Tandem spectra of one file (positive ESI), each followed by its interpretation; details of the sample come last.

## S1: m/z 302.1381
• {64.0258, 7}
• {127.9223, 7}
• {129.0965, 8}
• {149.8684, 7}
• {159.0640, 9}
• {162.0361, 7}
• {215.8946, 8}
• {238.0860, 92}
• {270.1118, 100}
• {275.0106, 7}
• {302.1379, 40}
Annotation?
Ion formula C17H20NO4+; adduct and structure open. Confidence 0.95. Elutes at 2.6 min.
Structure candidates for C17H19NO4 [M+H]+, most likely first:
  COC(=O)C1=C(C)NC(C)=C(C(=O)OC)C1c1ccccc1: 0.46
  dimethyl 2-benzyl-1,5-dimethylpyrrole-3,4-dicarboxylate, COC(=O)c1c(C(=O)OC)c(Cc2ccccc2)n(C)c1C: 0.05
  other: 0.49
Assigned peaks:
  159.0640 C7H11O4+
  238.0860 C15H12NO2+ loss of C2H8O2
  270.1118 C16H16NO3+ loss of CH4O
  302.1379 C17H20NO4+ (precursor)

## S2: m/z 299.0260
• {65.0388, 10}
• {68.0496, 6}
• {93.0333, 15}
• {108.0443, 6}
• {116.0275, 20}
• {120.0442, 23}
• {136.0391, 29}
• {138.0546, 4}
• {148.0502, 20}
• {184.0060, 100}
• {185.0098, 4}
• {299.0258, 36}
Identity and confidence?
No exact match. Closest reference: sulfamethizole, Cc1nnc(NS(=O)(=O)c2ccc(N)cc2)s1 ([M+H]+ 271.0318), shifted by +27.9949 (+CO). Ion C10H11N4O3S2+, neutral C10H10N4O3S2. The link is tentative. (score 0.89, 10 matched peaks). Elutes at 2.8 min.
Assigned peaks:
  65.0388 C5H5+
  68.0496 C4H6N+
  93.0333 C6H5O+
  108.0443 C6H6NO+
  116.0275 C3H6N3S+
  120.0442 C7H6NO+
  136.0391 C7H6NO2+
  138.0546 C7H8NO2+
  148.0502 C7H6N3O+
  184.0060 C7H6NO3S+
  299.0258 C10H11N4O3S2+ (precursor)

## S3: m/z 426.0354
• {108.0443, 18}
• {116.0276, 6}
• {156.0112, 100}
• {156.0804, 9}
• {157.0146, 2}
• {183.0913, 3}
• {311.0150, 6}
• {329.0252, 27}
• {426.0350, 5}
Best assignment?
C15H16N5O4S3+; most likely C15H15N5O4S3 as [M+H]+. No structure assigned. Likely class: Benzene and substituted derivatives. Confidence 0.99. Elutes at 3.7 min.
Structure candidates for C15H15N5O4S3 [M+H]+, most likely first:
  Cc1nnc(NS(=O)(=O)c2ccc(NS(=O)(=O)c3ccc(N)cc3)cc2)s1 (in silico): 0.22
  other: 0.78
Assigned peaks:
  108.0443 C6H6NO+
  116.0276 C3H6N3S+
  156.0112 C6H6NO2S+
  156.0804 C11H10N+
  311.0150 C12H11N2O4S2+
  329.0252 C10H11N5O4S2+•
  426.0350 C15H16N5O4S3+ (precursor)

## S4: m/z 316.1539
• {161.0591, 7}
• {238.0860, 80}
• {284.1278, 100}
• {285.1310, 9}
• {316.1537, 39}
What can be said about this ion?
Ion formula C18H22NO4+; adduct and structure open. Confidence 0.97. Elutes at 3.0 min.
Structure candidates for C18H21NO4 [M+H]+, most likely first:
  COC12C=CC(O)C3Oc4c(O)ccc5c4C31CCN(C)C2C5: 0.12
  other: 0.88
Assigned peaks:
  161.0591 C10H9O2+
  238.0860 C15H12NO2+ loss of C3H10O2
  284.1278 C17H18NO3+ loss of CH4O
  316.1537 C18H22NO4+ (precursor)

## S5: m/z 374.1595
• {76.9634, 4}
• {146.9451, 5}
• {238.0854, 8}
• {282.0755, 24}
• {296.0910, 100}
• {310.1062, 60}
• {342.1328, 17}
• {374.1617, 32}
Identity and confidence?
C20H24NO6+; most likely C20H23NO6 as [M+H]+. No structure assigned. Confidence 0.95. Elutes at 3.1 min.
Assigned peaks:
  238.0854 C15H12NO2+
  296.0910 C17H14NO4+ loss of C3H10O2
  310.1062 C18H16NO4+ loss of C2H8O2
  342.1328 C19H20NO5+ loss of CH4O
  374.1617 C20H24NO6+ (precursor)

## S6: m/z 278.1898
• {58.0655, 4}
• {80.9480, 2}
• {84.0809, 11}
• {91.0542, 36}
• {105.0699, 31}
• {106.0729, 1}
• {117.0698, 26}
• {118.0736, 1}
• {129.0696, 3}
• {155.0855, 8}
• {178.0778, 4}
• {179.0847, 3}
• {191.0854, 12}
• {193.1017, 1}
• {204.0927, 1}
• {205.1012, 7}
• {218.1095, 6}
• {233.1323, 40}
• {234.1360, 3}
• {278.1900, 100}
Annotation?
Neutral formula C20H23N ([M+H]+); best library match Amitriptyline, SMILES CN(C)CCC=C1c2ccccc2CCc2ccccc21. Belongs to Benzenoids / Dibenzocycloheptenes. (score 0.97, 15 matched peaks). Elutes at 4.8 min.
Assigned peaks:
  58.0655 C3H8N+ dimethyliminium
  84.0809 C5H10N+
  91.0542 C7H7+ benzyl/tropylium
  105.0699 C8H9+
  117.0698 C9H9+
  129.0696 C10H9+
  155.0855 C12H11+
  179.0847 C14H11+ loss of C6H13N
  191.0854 C15H11+ loss of C5H13N
  193.1017 C15H13+ loss of C5H11N
  205.1012 C16H13+ loss of C4H11N
  218.1095 C17H14+•
  233.1323 C18H17+ loss of C2H7N
  278.1900 C20H24N+ (precursor)

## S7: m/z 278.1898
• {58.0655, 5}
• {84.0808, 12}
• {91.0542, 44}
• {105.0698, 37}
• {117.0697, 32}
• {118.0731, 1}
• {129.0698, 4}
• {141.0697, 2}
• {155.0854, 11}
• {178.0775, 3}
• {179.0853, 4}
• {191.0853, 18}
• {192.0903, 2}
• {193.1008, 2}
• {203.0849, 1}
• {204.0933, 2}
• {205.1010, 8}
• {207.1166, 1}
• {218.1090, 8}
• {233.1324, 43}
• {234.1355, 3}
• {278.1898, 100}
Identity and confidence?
[M+H]+, C20H23N, CN(C)CCC=C1c2ccccc2CCc2ccccc21, Amitriptyline [level 2]. Compound class: Benzenoids / Dibenzocycloheptenes. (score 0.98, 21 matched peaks). Elutes at 4.3 min.
Assigned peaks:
  58.0655 C3H8N+ dimethyliminium
  84.0808 C5H10N+
  91.0542 C7H7+ benzyl/tropylium
  105.0698 C8H9+
  117.0697 C9H9+
  129.0698 C10H9+
  141.0697 C11H9+
  155.0854 C12H11+
  179.0853 C14H11+ loss of C6H13N
  191.0853 C15H11+ loss of C5H13N
  193.1008 C15H13+ loss of C5H11N
  205.1010 C16H13+ loss of C4H11N
  207.1166 C16H15+ loss of C4H9N
  218.1090 C17H14+•
  233.1324 C18H17+ loss of C2H7N
  278.1898 C20H24N+ (precursor)

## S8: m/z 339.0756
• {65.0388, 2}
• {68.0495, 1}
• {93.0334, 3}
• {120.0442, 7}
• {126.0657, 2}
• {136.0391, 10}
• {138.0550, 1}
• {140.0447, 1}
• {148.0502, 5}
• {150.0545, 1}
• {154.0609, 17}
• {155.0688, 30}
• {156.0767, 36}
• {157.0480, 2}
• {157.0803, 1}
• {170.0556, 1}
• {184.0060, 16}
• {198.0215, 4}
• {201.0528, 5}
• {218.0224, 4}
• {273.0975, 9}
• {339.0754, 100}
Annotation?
C13H15N4O5S+; most likely C13H14N4O5S as [M+H]+. No structure assigned. Likely class: Benzene and substituted derivatives. Confidence 1.00. Elutes at 3.6 min.
Structure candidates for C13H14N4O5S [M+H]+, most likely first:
  COc1cc(NS(=O)(=O)c2ccc(NC=O)cc2)nc(OC)n1: 0.49
  COc1cc(OC)nc(NS(=O)(=O)c2ccc(NC=O)cc2)n1 (in silico): 0.06
  other: 0.45
Assigned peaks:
  65.0388 C5H5+
  93.0334 C6H5O+
  120.0442 C7H6NO+
  126.0657 C5H8N3O+
  136.0391 C7H6NO2+
  148.0502 C7H6N3O+
  154.0609 C6H8N3O2+
  155.0688 C6H9N3O2+•
  156.0767 C6H10N3O2+
  184.0060 C7H6NO3S+
  198.0215 C8H8NO3S+
  218.0224 C6H8N3O4S+
  273.0975 C13H13N4O3+ loss of H2O2S
  339.0754 C13H15N4O5S+ (precursor)

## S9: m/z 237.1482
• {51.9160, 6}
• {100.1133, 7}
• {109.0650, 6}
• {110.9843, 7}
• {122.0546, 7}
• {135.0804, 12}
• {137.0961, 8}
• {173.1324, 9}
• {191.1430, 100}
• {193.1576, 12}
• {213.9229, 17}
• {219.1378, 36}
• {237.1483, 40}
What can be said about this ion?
C14H21O3+; most likely C14H20O3 as [M+H]+. No structure assigned. Confidence 0.93. Elutes at 4.8 min.
Assigned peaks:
  109.0650 C7H9O+
  135.0804 C9H11O+
  137.0961 C9H13O+
  173.1324 C13H17+ loss of CH2O2 + H2O
  191.1430 C13H19O+ loss of CH2O2
  193.1576 C13H21O+ loss of CO2
  219.1378 C14H19O2+ loss of H2O
  237.1483 C14H21O3+ (precursor)

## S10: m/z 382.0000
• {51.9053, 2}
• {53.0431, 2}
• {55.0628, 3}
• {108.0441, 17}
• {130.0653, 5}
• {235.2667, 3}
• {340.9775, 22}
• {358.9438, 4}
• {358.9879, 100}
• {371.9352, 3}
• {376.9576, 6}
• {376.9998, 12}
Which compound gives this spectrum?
No confident match or formula. Elutes at 2.8 min.

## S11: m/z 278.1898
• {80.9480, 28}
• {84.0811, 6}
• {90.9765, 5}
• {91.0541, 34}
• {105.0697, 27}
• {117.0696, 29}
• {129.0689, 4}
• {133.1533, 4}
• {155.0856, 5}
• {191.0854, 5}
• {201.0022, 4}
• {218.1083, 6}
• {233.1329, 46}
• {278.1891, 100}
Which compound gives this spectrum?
Ion formula C20H24N+; adduct and structure open. Likely class: Dibenzocycloheptenes. Confidence 1.00. Elutes at 6.4 min.
Assigned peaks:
  84.0811 C5H10N+
  91.0541 C7H7+
  105.0697 C8H9+
  117.0696 C9H9+
  129.0689 C10H9+
  155.0856 C12H11+
  191.0854 C15H11+ loss of C5H13N
  218.1083 C17H14+•
  233.1329 C18H17+ loss of C2H7N
  278.1891 C20H24N+ (precursor)

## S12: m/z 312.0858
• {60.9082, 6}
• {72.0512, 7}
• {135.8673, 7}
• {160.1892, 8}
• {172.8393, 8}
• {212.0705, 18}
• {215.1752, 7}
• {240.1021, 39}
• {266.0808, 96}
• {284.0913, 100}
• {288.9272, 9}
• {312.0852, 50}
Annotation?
C17H14NO5+; most likely C17H13NO5 as [M+H]+. No structure assigned. Confidence 0.70. Elutes at 4.2 min.
Assigned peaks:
  212.0705 C13H10NO2+
  240.1021 C15H14NO2+ loss of C2O3
  266.0808 C16H12NO3+ loss of CH2O2
  284.0913 C16H14NO4+ loss of CO
  312.0852 C17H14NO5+ (precursor)

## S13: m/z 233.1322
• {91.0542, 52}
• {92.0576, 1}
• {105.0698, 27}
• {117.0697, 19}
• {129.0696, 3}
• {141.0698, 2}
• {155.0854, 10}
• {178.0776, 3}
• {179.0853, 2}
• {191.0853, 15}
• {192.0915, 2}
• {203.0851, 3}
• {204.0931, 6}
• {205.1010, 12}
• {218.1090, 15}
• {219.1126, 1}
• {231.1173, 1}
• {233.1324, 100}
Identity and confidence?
Ion formula C18H17+; adduct and structure open. Confidence 1.00. Co-elutes with S7, which gives this ion as a fragment: possibly formed in the source. Elutes at 4.3 min.
Assigned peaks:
  91.0542 C7H7+
  105.0698 C8H9+
  117.0697 C9H9+
  129.0696 C10H9+
  155.0854 C12H11+ loss of C6H6
  191.0853 C15H11+ loss of C3H6
  203.0851 C16H11+ loss of C2H6
  204.0931 C16H12+•
  205.1010 C16H13+ loss of C2H4
  218.1090 C17H14+•
  233.1324 C18H17+ (precursor)

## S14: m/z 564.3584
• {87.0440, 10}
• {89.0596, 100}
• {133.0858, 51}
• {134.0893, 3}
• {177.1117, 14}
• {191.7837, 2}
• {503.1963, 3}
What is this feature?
Tentative: dodecaethylene glycol (C24H50O13, [M+NH4]+), OCCOCCOCCOCCOCCOCCOCCOCCOCCOCCOCCOCCO, or a close isomer. Class: Organic oxygen compounds > Organooxygen compounds. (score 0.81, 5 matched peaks). Elutes at 3.0 min.
Assigned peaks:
  87.0440 C4H7O2+
  89.0596 C4H9O2+
  133.0858 C6H13O3+
  177.1117 C8H17O4+

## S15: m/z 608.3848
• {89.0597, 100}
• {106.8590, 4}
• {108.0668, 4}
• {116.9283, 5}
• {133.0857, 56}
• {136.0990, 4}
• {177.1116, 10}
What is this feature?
C26H54O14, seen as [M+NH4]+; assigned to HO-PEG13-OH, OCCOCCOCCOCCOCCOCCOCCOCCOCCOCCOCCOCCOCCO. Likely class: Organooxygen compounds. Confidence 0.95. Elutes at 3.1 min.
Structure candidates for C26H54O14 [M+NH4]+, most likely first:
  HO-PEG13-OH, OCCOCCOCCOCCOCCOCCOCCOCCOCCOCCOCCOCCOCCO: 0.95
  other: 0.05
Assigned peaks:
  89.0597 C4H9O2+
  133.0857 C6H13O3+
  177.1116 C8H17O4+

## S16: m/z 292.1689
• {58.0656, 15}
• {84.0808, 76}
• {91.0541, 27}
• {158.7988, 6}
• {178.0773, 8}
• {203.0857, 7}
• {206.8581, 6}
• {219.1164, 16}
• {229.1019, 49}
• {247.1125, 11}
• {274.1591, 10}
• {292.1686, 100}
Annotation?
C20H22NO+; most likely C20H21NO as [M+H]+. No structure assigned. Likely class: Dibenzocycloheptenes. Confidence 0.91. Elutes at 3.7 min.
Structure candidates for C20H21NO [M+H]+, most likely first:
  CN(C)CCC=C1c2ccccc2C2OC2c2ccccc21: 0.24
  CN(C)CCC=C1c2ccccc2CC(=O)c2ccccc21 (in silico): 0.14
  other: 0.62
Assigned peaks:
  58.0656 C3H8N+
  84.0808 C5H10N+
  91.0541 C7H7+
  203.0857 C16H11+ loss of C4H11NO
  219.1164 C17H15+ loss of C3H7NO
  247.1125 C18H15O+ loss of C2H7N
  274.1591 C20H20N+ loss of H2O
  292.1686 C20H22NO+ (precursor)

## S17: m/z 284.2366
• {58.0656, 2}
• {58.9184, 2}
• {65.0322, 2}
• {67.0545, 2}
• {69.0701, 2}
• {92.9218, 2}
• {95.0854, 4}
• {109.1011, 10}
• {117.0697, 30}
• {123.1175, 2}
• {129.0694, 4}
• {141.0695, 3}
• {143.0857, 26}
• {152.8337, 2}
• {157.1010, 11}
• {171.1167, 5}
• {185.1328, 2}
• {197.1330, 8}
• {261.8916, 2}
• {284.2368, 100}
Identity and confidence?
Ion formula C20H30N+; adduct and structure open. Confidence 1.00. Elutes at 5.1 min.
Assigned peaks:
  58.0656 C3H8N+
  67.0545 C5H7+
  69.0701 C5H9+
  95.0854 C7H11+
  109.1011 C8H13+
  117.0697 C9H9+
  123.1175 C9H15+
  129.0694 C10H9+
  141.0695 C11H9+
  143.0857 C11H11+
  157.1010 C12H13+
  171.1167 C13H15+
  185.1328 C14H17+ loss of C6H13N
  197.1330 C15H17+ loss of C5H13N
  284.2368 C20H30N+ (precursor)

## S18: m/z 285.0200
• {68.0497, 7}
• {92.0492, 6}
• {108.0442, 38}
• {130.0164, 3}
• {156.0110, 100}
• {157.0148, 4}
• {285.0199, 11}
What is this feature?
Neutral formula C10H9ClN4O2S ([M+H]+); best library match Sulfachloropyridazine, SMILES Nc1ccc(S(=O)(=O)Nc2ccc(Cl)nn2)cc1. Alternative with the same formula: Sulfaclozine (Nc1ccc(S(=O)(=O)Nc2cncc(Cl)n2)cc1). Class: Benzenoids > Benzene and substituted derivatives. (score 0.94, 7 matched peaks). Elutes at 2.8 min.
Assigned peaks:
  68.0497 C4H6N+
  92.0492 C6H6N+
  108.0442 C6H6NO+
  130.0164 C4H5ClN3+
  156.0110 C6H6NO2S+
  285.0199 C10H10ClN4O2S+ (precursor)

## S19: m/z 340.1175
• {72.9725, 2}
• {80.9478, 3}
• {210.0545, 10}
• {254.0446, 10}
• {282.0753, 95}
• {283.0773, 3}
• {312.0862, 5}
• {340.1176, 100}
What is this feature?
Ion formula probably C19H18NO5+. Confidence 0.73. Elutes at 2.9 min.
Assigned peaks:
  210.0545 C13H8NO2+
  254.0446 C14H8NO4+ loss of C5H10O
  282.0753 C16H12NO4+ loss of C3H6O
  312.0862 C17H14NO5+ loss of C2H4
  340.1176 C19H18NO5+ (precursor)

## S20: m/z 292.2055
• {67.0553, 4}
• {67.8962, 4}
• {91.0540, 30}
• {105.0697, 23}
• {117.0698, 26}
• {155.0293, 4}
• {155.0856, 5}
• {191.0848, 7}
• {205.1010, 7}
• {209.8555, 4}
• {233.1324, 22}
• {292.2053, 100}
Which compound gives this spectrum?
Ion formula C21H26N+; adduct and structure open. Likely class: Dibenzocycloheptenes. Confidence 1.00. Elutes at 4.5 min.
Assigned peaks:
  91.0540 C7H7+
  105.0697 C8H9+
  117.0698 C9H9+
  155.0856 C12H11+
  191.0848 C15H11+
  205.1010 C16H13+ loss of C5H13N
  233.1324 C18H17+ loss of C3H9N
  292.2053 C21H26N+ (precursor)

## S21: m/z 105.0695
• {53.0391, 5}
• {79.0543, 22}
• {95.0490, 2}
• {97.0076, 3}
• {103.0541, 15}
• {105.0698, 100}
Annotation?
Ion formula C8H9+; adduct and structure open. Confidence 1.00. Elutes at 4.4 min.
Assigned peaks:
  53.0391 C4H5+ loss of C4H4
  79.0543 C6H7+ loss of C2H2
  105.0698 C8H9+ (precursor)

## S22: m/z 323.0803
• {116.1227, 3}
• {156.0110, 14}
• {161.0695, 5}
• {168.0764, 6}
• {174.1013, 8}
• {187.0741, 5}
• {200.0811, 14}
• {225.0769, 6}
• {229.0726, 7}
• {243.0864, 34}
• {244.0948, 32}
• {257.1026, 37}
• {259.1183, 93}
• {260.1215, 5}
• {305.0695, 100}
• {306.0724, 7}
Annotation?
C13H15N4O4S+; most likely C13H14N4O4S as [M+H]+. No structure assigned. Confidence 0.98. Elutes at 4.1 min.
Assigned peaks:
  156.0110 C6H6NO2S+
  168.0764 C7H10N3O2+
  200.0811 C11H10N3O+
  225.0769 C12H9N4O+ loss of CH6O3S
  243.0864 C12H11N4O2+ loss of CH4O2S
  244.0948 C12H12N4O2+•
  257.1026 C13H13N4O2+ loss of H2O2S
  259.1183 C13H15N4O2+ loss of O2S
  305.0695 C13H13N4O3S+ loss of H2O

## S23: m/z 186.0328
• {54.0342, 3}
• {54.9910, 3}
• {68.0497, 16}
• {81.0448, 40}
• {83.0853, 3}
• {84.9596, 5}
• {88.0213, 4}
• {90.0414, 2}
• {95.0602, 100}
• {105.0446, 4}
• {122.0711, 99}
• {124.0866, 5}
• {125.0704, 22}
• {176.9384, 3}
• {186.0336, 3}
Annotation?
Ion formula C6H8N3O2S+; adduct and structure open. Confidence 1.00. Elutes at 2.4 min.
Assigned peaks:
  68.0497 C4H6N+
  81.0448 C4H5N2+
  95.0602 C5H7N2+ loss of CHNO2S
  122.0711 C6H8N3+ loss of O2S
  186.0336 C6H8N3O2S+ (precursor)

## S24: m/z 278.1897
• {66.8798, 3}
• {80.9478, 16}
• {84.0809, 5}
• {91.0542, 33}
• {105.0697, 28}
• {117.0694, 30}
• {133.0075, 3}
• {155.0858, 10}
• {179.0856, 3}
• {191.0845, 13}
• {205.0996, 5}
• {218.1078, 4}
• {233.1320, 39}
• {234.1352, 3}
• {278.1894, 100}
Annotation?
Ion formula C20H24N+; adduct and structure open. Likely class: Dibenzocycloheptenes. Confidence 1.00. Elutes at 5.9 min.
Assigned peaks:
  84.0809 C5H10N+
  91.0542 C7H7+
  105.0697 C8H9+
  117.0694 C9H9+
  155.0858 C12H11+
  179.0856 C14H11+ loss of C6H13N
  191.0845 C15H11+ loss of C5H13N
  233.1320 C18H17+ loss of C2H7N
  278.1894 C20H24N+ (precursor)

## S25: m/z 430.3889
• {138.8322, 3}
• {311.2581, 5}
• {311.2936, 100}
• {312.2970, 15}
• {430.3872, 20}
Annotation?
Ion formula C25H52NO4+; adduct and structure open. Confidence 0.98. Elutes at 7.4 min.
Assigned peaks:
  311.2936 C20H39O2+
  430.3872 C25H52NO4+ (precursor)

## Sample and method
Organism listed for the study: Mus musculus
Acquired on: Q Exactive
Preparation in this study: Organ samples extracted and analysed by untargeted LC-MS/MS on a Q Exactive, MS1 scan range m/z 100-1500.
Study: ABX 3D Mouse Plates 22-28
Accession: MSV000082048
